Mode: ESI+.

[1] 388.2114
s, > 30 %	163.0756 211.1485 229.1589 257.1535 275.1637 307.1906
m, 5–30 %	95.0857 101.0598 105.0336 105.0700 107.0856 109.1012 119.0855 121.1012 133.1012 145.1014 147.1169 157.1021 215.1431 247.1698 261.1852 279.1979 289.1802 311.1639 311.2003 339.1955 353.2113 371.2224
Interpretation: Ion formula C22H30NO5+; adduct and structure open. Retention 10.4 min.

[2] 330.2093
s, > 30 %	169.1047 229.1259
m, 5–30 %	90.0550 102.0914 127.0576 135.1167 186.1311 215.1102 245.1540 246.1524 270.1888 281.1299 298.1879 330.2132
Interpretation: Peaks explained: 270.1888 C15H28NOS+, 229.1259 C12H21O2S+, 169.1047 C10H17S+, 90.0550 C3H8NO2+. C17H32NO3S+; most likely C17H31NO3S as [M+H]+. No structure assigned. Retention 10.4 min.

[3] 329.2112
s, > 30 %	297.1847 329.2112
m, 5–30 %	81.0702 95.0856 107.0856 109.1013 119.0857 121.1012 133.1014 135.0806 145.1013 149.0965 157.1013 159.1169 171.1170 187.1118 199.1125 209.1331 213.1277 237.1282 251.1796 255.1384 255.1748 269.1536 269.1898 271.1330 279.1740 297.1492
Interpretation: Assigned ions: 297.1847 C20H25O2+, 269.1898 C19H25O+, 269.1536 C18H21O2+, 119.0857 C9H11+. Ion formula C21H29O3+; adduct and structure open. Retention 10.4 min.

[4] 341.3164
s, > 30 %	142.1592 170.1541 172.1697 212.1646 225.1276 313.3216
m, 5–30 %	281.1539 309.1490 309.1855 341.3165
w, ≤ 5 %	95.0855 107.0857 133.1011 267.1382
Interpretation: Main product ions: 313.3216 C19H41N2O+, 212.1646 C12H22NO2+. C20H41N2O2+; most likely C20H40N2O2 as [M+H]+. No structure assigned. Retention 10.4 min.

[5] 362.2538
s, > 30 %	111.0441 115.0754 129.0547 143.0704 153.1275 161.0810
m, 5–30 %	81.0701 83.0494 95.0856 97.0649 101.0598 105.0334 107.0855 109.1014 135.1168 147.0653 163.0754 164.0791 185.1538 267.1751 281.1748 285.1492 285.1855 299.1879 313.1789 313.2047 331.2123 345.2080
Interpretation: C18H36NO6+; most likely C18H32O6 as [M+NH4]+. No structure assigned. Retention 10.4 min.

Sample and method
Source given for the study: Ocean Environmental Samples
Acquired on: Q Exactive
Method: Q Exactive
Project: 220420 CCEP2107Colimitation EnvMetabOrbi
Tags: Ocean
